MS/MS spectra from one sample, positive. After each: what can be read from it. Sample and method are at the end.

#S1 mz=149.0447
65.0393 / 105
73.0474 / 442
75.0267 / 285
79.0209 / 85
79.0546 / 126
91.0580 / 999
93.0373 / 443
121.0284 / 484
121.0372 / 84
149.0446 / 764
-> Not annotated. Retention time: 4.8 min.

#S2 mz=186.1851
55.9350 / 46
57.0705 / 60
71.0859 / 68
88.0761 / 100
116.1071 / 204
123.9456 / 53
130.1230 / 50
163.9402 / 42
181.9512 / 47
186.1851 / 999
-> Ion C11H24NO+, likely [M+H]+ of C11H23NO; structure open. Confidence 0.98. Retention time: 4.9 min.
Annotated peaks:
  57.0705 C4H9+ (loss of C7H15NO)
  71.0859 C5H11+ (loss of C6H13NO)
  88.0761 C4H10NO+ (loss of C7H14)
  116.1071 C6H14NO+ (loss of C5H10)
  130.1230 C7H16NO+ (loss of C4H8)
  186.1851 C11H24NO+ (precursor)

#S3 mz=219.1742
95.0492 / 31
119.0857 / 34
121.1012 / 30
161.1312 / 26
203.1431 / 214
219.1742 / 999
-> Ion formula C15H23O+; adduct and structure open. Confidence 1.00. Retention time: 4.9 min.
Annotated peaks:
  95.0492 C6H7O+ (loss of C9H16)
  119.0857 C9H11+ (loss of C6H12O)
  121.1012 C9H13+ (loss of C6H10O)
  203.1431 C14H19O+ (loss of CH4)
  219.1742 C15H23O+ (precursor)
Candidates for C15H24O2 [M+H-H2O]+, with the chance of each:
  3,5-Di-tert-butyl-4-hydroxybenzyl alcohol, CC(C)(C)c1cc(CO)cc(C(C)(C)C)c1O: 30%
  not listed: 70%

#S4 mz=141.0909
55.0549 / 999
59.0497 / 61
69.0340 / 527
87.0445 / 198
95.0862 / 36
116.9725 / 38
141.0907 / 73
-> Ion formula C8H13O2+; adduct and structure open. Confidence 1.00. Retention time: 5.0 min.
Annotated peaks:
  55.0549 C4H7+ (loss of C4H6O2)
  59.0497 C3H7O+ (loss of C5H6O)
  69.0340 C4H5O+ (loss of C4H8O)
  87.0445 C4H7O2+ (loss of C4H6)
  141.0907 C8H13O2+ (precursor)

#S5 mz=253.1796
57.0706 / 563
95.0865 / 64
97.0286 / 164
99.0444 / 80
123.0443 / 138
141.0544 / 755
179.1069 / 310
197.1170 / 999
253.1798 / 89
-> Ion C15H25O3+, likely [M+H]+ of C15H24O3; structure open. Confidence 0.95. Retention time: 5.1 min.
Annotated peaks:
  57.0706 C4H9+ (loss of C11H16O3)
  95.0865 C7H11+ (loss of C8H14O3)
  97.0286 C5H5O2+ (loss of C10H20O)
  99.0444 C5H7O2+ (loss of C10H18O)
  123.0443 C7H7O2+ (loss of C8H18O)
  141.0544 C7H9O3+ (loss of C8H16)
  179.1069 C11H15O2+ (loss of C4H10O)
  197.1170 C11H17O3+ (loss of C4H8)
  253.1798 C15H25O3+ (precursor)
Candidates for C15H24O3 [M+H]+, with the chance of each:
  5,7-ditert-butyl-8-oxabicyclo[3.2.1]octane-3,6-dione, CC(C)(C)C1C(=O)C2(C(C)(C)C)CC(=O)CC1O2: 7%
  CC(C)(C)CC(=O)C=CC=CC(=O)OC(C)(C)C (in silico): 4%
  not listed: 89%

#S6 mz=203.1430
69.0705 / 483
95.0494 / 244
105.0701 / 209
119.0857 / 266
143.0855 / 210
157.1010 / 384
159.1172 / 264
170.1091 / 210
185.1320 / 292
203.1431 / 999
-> Ion formula C14H19O+; adduct and structure open. Confidence 1.00. Retention time: 5.2 min.
Annotated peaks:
  69.0705 C5H9+ (loss of C9H10O)
  95.0494 C6H7O+ (loss of C8H12)
  105.0701 C8H9+ (loss of C6H10O)
  119.0857 C9H11+ (loss of C5H8O)
  143.0855 C11H11+ (loss of C3H8O)
  157.1010 C12H13+ (loss of C2H6O)
  159.1172 C12H15+ (loss of C2H4O)
  170.1091 C13H14+•
  185.1320 C14H17+ (loss of H2O)
  203.1431 C14H19O+ (precursor)

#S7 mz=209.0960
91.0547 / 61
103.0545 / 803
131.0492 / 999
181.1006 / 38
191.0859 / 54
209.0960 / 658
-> Ion C15H13O+, likely [M+H]+ of C15H12O; structure open. Confidence 0.97. Retention time: 5.2 min.
Annotated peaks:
  91.0547 C7H7+ (loss of C8H6O)
  103.0545 C8H7+ (loss of C7H6O)
  131.0492 C9H7O+ (loss of C6H6)
  191.0859 C15H11+ (loss of H2O)
  209.0960 C15H13O+ (precursor)
Candidates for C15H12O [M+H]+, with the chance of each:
  Chalcone, O=C(C=Cc1ccccc1)c1ccccc1: 9%
  3,3-diphenylprop-1-en-1-one, O=C=CC(c1ccccc1)c1ccccc1: 8%
  not listed: 83%

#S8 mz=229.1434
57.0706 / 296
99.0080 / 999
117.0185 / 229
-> Ion C12H21O4+, likely [M+H]+ of C12H20O4; structure open. Class: Fatty Acyls. Confidence 0.99. Retention time: 5.3 min.
Annotated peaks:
  57.0706 C4H9+ (loss of C8H12O4)
  99.0080 C4H3O3+ (loss of C8H18O)
  117.0185 C4H5O4+ (loss of C8H16)
Candidates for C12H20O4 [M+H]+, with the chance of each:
  bis(2-methylpropyl) (E)-but-2-enedioate, CC(C)COC(=O)C=CC(=O)OCC(C)C: 30%
  Dibutyl maleate, CCCCOC(=O)C=CC(=O)OCCCC: 29%
  bis(2-methylpropyl) 2-methylidenepropanedioate, C=C(C(=O)OCC(C)C)C(=O)OCC(C)C: 5%
  not listed: 36%

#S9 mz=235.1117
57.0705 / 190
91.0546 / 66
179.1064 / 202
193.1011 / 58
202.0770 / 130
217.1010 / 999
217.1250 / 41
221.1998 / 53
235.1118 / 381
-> Ion C17H15O+, likely [M+H]+ of C17H14O; structure open. Confidence 0.91. Retention time: 5.3 min.
Annotated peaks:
  91.0546 C7H7+ (loss of C10H8O)
  193.1011 C15H13+ (loss of C2H2O)
  202.0770 C16H10+•
  217.1010 C17H13+ (loss of H2O)
  235.1118 C17H15O+ (precursor)
Candidates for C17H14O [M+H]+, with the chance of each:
  CC(=O)C1c2ccccc2C=Cc2ccccc21: 43%
  CC12CC(=O)C(c3ccccc31)c1ccccc12: 8%
  CC(=O)C12CC(c3ccccc31)c1ccccc12: 5%
  CC(=O)c1ccccc1C1C=Cc2ccccc21 (in silico): 3%
  not listed: 41%

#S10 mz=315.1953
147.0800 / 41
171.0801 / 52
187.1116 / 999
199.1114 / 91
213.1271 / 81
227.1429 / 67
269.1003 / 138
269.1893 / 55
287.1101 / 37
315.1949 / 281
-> 1,4a-dimethyl-9-oxo-7-propan-2-yl-3,4,10,10a-tetrahydro-2H-phenanthrene-1-carboxylic acid, C20H26O3, [M+H]+, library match (level 2). SMILES C1CC(C)(C(=O)O)C2CC(=O)c3cc(C(C)C)ccc3C2(C)C1. Retention time: 5.4 min.
Annotated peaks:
  147.0800 C10H11O+ (loss of C10H16O2)
  171.0801 C12H11O+ (loss of C8H16O2)
  187.1116 C13H15O+ (loss of C7H12O2)
  199.1114 C14H15O+ (loss of C6H12O2)
  213.1271 C15H17O+ (loss of C5H10O2)
  227.1429 C16H19O+ (loss of C4H8O2)
  315.1949 C20H27O3+ (precursor)

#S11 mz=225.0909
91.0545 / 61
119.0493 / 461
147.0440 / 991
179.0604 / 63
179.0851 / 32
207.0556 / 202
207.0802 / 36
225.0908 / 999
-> Ion formula C15H13O2+; adduct and structure open. Confidence 1.00. Retention time: 5.4 min.
Annotated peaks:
  91.0545 C7H7+ (loss of C8H6O2)
  119.0493 C8H7O+ (loss of C7H6O)
  147.0440 C9H7O2+ (loss of C6H6)
  225.0908 C15H13O2+ (precursor)

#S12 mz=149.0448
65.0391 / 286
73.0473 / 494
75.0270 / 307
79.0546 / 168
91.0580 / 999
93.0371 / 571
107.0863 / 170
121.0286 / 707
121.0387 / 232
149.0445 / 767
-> Not annotated. Retention time: 5.5 min.

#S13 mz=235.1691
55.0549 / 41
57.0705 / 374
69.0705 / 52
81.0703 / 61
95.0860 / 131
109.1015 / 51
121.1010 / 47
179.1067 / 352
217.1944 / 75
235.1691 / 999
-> Ion C15H23O2+, likely [M+H]+ of C15H22O2; structure open. Confidence 0.96. Retention time: 5.6 min.
Annotated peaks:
  55.0549 C4H7+ (loss of C11H16O2)
  57.0705 C4H9+ (loss of C11H14O2)
  69.0705 C5H9+ (loss of C10H14O2)
  81.0703 C6H9+ (loss of C9H14O2)
  95.0860 C7H11+ (loss of C8H12O2)
  109.1015 C8H13+ (loss of C7H10O2)
  121.1010 C9H13+ (loss of C6H10O2)
  179.1067 C11H15O2+ (loss of C4H8)
  235.1691 C15H23O2+ (precursor)
Candidates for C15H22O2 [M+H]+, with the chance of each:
  3,5-Ditert-butyl-4-hydroxybenzaldehyde, CC(C)(C)c1cc(C=O)cc(C(C)(C)C)c1O: 11%
  3,5-Di-tert-butylsalicylaldehyde, CC(C)(C)c1cc(C=O)c(O)c(C(C)(C)C)c1: 11%
  3,5-Di-tert-butylbenzoic acid, CC(C)(C)c1cc(C(=O)O)cc(C(C)(C)C)c1: 4%
  not listed: 74%

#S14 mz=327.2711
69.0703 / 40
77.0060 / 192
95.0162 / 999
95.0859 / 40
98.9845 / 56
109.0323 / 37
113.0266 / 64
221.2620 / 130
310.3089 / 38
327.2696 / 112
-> No annotation. Retention time: 5.7 min.

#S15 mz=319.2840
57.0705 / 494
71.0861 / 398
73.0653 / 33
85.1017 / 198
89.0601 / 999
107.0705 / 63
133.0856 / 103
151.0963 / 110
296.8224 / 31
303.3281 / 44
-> Triethylene Glycol Monododecyl Ether, C18H38O4, [M+H]+, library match (level 2). SMILES CCCCCCCCCCCCOCCOCCOCCO Branching and double-bond position are not determined by this spectrum. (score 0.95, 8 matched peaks). Retention time: 5.7 min.
Annotated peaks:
  57.0705 C4H9+
  71.0861 C5H11+
  73.0653 C4H9O+
  85.1017 C6H13+
  107.0705 C4H11O3+
  151.0963 C6H15O4+ (loss of C12H24)

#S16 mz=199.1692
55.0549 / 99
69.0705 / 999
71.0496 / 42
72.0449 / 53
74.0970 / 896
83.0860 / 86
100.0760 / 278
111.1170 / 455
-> Ion C12H23O2+, likely [M+H]+ of C12H22O2; structure open. Confidence 0.96. Retention time: 5.8 min.
Annotated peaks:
  55.0549 C4H7+ (loss of C8H16O2)
  69.0705 C5H9+ (loss of C7H14O2)
  71.0496 C4H7O+ (loss of C8H16O)
  83.0860 C6H11+ (loss of C6H12O2)
  111.1170 C8H15+ (loss of C4H8O2)

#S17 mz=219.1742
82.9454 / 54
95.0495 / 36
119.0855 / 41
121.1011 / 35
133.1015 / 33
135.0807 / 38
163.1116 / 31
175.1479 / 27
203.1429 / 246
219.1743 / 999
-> Ion formula C15H23O+; adduct and structure open. Confidence 1.00. Retention time: 5.8 min.
Annotated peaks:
  95.0495 C6H7O+ (loss of C9H16)
  119.0855 C9H11+ (loss of C6H12O)
  121.1011 C9H13+ (loss of C6H10O)
  133.1015 C10H13+ (loss of C5H10O)
  135.0807 C9H11O+ (loss of C6H12)
  163.1116 C11H15O+ (loss of C4H8)
  175.1479 C13H19+ (loss of C2H4O)
  203.1429 C14H19O+ (loss of CH4)
  219.1743 C15H23O+ (precursor)

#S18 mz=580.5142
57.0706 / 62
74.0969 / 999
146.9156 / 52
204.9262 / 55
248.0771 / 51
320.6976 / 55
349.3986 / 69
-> Unassigned. Retention time: 6.2 min.

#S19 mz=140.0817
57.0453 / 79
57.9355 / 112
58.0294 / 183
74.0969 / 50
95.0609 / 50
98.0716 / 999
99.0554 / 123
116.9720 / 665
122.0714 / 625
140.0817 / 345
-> Ion C6H10N3O+, likely [M+H]+ of C6H9N3O; structure open. Confidence 0.98. Retention time: 6.2 min.
Annotated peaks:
  57.0453 C2H5N2+ (loss of C4H5NO)
  58.0294 C2H4NO+ (loss of C4H6N2)
  95.0609 C5H7N2+ (loss of CH3NO)
  98.0716 C4H8N3+ (loss of C2H2O)
  99.0554 C4H7N2O+ (loss of C2H3N)
  122.0714 C6H8N3+ (loss of H2O)
  140.0817 C6H10N3O+ (precursor)

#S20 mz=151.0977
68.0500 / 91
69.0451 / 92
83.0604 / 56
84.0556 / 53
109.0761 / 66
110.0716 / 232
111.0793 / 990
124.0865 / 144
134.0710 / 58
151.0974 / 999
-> Ion formula C7H11N4+; adduct and structure open. Confidence 0.99. Retention time: 6.3 min.
Annotated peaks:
  68.0500 C4H6N+ (loss of C3H5N3)
  69.0451 C3H5N2+ (loss of C4H6N2)
  83.0604 C4H7N2+ (loss of C3H4N2)
  84.0556 C3H6N3+ (loss of C4H5N)
  109.0761 C6H9N2+ (loss of CH2N2)
  110.0716 C5H8N3+ (loss of C2H3N)
  124.0865 C6H10N3+ (loss of HCN)
  134.0710 C7H8N3+ (loss of NH3)
  151.0974 C7H11N4+ (precursor)

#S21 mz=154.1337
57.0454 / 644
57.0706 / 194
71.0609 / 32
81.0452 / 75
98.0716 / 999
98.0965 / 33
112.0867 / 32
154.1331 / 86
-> Ion C8H16N3+, likely [M+H]+ of C8H15N3; structure open. Confidence 0.95. Retention time: 6.4 min.
Annotated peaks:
  57.0454 C2H5N2+ (loss of C6H11N)
  57.0706 C4H9+ (loss of C4H7N3)
  81.0452 C4H5N2+ (loss of C4H11N)
  98.0716 C4H8N3+ (loss of C4H8)
  154.1331 C8H16N3+ (precursor)

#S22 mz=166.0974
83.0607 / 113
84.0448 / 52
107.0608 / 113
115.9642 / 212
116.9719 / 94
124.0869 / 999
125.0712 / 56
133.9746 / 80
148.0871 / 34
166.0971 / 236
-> Ion C8H12N3O+, likely [M+H]+ of C8H11N3O; structure open. Confidence 0.94. Retention time: 6.4 min.
Annotated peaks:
  83.0607 C4H7N2+ (loss of C4H5NO)
  84.0448 C4H6NO+ (loss of C4H6N2)
  107.0608 C6H7N2+ (loss of C2H5NO)
  124.0869 C6H10N3+ (loss of C2H2O)
  125.0712 C6H9N2O+ (loss of C2H3N)
  166.0971 C8H12N3O+ (precursor)

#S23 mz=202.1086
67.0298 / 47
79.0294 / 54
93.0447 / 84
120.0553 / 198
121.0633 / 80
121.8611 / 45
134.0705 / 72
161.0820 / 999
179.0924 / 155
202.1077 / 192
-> Ion formula C10H12N5+; adduct and structure open. Confidence 0.99. Retention time: 6.5 min.
Annotated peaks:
  67.0298 C3H3N2+ (loss of C7H9N3)
  79.0294 C4H3N2+ (loss of C6H9N3)
  93.0447 C5H5N2+ (loss of C5H7N3)
  120.0553 C6H6N3+ (loss of C4H6N2)
  134.0705 C7H8N3+ (loss of C3H4N2)
  161.0820 C8H9N4+ (loss of C2H3N)
  202.1077 C10H12N5+ (precursor)

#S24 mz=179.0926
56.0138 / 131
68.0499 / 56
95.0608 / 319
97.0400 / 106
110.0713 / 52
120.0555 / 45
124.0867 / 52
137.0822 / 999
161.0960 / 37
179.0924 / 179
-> Ion formula C8H11N4O+; adduct and structure open. Confidence 1.00. Retention time: 6.6 min.
Annotated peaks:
  56.0138 C2H2NO+ (loss of C6H9N3)
  68.0499 C4H6N+ (loss of C4H5N3O)
  95.0608 C5H7N2+ (loss of C3H4N2O)
  97.0400 C4H5N2O+ (loss of C4H6N2)
  110.0713 C5H8N3+ (loss of C3H3NO)
  120.0555 C6H6N3+ (loss of C2H5NO)
  124.0867 C6H10N3+ (loss of C2HNO)
  137.0822 C6H9N4+ (loss of C2H2O)
  179.0924 C8H11N4O+ (precursor)

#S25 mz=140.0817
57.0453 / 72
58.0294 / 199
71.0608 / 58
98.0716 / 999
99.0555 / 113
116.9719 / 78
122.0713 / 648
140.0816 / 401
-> Ion C6H10N3O+, likely [M+H]+ of C6H9N3O; structure open. Class: Organonitrogen compounds. Confidence 0.99. Retention time: 6.7 min.
Annotated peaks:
  57.0453 C2H5N2+ (loss of C4H5NO)
  58.0294 C2H4NO+ (loss of C4H6N2)
  71.0608 C3H7N2+ (loss of C3H3NO)
  98.0716 C4H8N3+ (loss of C2H2O)
  99.0555 C4H7N2O+ (loss of C2H3N)
  122.0713 C6H8N3+ (loss of H2O)
  140.0816 C6H10N3O+ (precursor)
Candidates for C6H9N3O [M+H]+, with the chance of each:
  N-(1-methylpyrazol-4-yl)acetamide, CC(=O)Nc1cnn(C)c1: 6%
  N-(2-methyl-1H-imidazol-5-yl)acetamide, CC(=O)Nc1cnc(C)[nH]1: 6%
  not listed: 88%

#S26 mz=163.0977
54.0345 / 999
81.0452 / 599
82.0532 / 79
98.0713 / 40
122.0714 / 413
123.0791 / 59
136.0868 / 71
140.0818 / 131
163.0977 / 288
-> Ion formula C8H11N4+; adduct and structure open. Confidence 1.00. Retention time: 6.7 min.
Annotated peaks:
  54.0345 C3H4N+ (loss of C5H7N3)
  81.0452 C4H5N2+ (loss of C4H6N2)
  122.0714 C6H8N3+ (loss of C2H3N)
  136.0868 C7H10N3+ (loss of HCN)
  163.0977 C8H11N4+ (precursor)

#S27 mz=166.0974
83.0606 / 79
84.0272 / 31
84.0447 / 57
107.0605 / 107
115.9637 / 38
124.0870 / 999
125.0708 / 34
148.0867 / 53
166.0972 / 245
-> Ion C8H12N3O+, likely [M+H]+ of C8H11N3O; structure open. Confidence 0.97. Retention time: 6.9 min.
Annotated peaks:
  83.0606 C4H7N2+ (loss of C4H5NO)
  84.0447 C4H6NO+ (loss of C4H6N2)
  107.0605 C6H7N2+ (loss of C2H5NO)
  124.0870 C6H10N3+ (loss of C2H2O)
  148.0867 C8H10N3+ (loss of H2O)
  166.0972 C8H12N3O+ (precursor)
Candidates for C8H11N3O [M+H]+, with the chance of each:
  N-(4,6-dimethylpyrimidin-2-yl)acetamide, CC(=O)Nc1nc(C)cc(C)n1: 5%
  N-(2,5-dimethylpyrimidin-4-yl)acetamide, CC(=O)Nc1nc(C)ncc1C (in silico): 5%
  not listed: 90%

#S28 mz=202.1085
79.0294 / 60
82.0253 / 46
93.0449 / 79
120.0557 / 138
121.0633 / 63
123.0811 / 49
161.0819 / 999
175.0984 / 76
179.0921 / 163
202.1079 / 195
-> Ion formula C10H12N5+; adduct and structure open. Confidence 0.99. Retention time: 7.0 min.
Annotated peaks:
  79.0294 C4H3N2+ (loss of C6H9N3)
  93.0449 C5H5N2+ (loss of C5H7N3)
  120.0557 C6H6N3+ (loss of C4H6N2)
  161.0819 C8H9N4+ (loss of C2H3N)
  175.0984 C9H11N4+ (loss of HCN)
  202.1079 C10H12N5+ (precursor)

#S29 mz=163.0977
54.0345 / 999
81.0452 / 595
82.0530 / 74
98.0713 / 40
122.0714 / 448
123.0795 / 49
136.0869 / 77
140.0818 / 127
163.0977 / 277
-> Ion formula C8H11N4+; adduct and structure open. Confidence 1.00. Retention time: 7.1 min.
Annotated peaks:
  54.0345 C3H4N+ (loss of C5H7N3)
  81.0452 C4H5N2+ (loss of C4H6N2)
  122.0714 C6H8N3+ (loss of C2H3N)
  136.0869 C7H10N3+ (loss of HCN)
  163.0977 C8H11N4+ (precursor)

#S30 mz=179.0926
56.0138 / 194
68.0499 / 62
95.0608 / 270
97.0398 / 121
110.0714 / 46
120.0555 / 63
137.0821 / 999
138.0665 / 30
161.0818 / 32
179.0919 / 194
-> Ion formula C8H11N4O+; adduct and structure open. Confidence 1.00. Retention time: 7.2 min.
Annotated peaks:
  56.0138 C2H2NO+ (loss of C6H9N3)
  68.0499 C4H6N+ (loss of C4H5N3O)
  95.0608 C5H7N2+ (loss of C3H4N2O)
  97.0398 C4H5N2O+ (loss of C4H6N2)
  110.0714 C5H8N3+ (loss of C3H3NO)
  120.0555 C6H6N3+ (loss of C2H5NO)
  137.0821 C6H9N4+ (loss of C2H2O)
  179.0919 C8H11N4O+ (precursor)

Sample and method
Acquired on: Q Exactive HF
Run type: pooled QC
Title: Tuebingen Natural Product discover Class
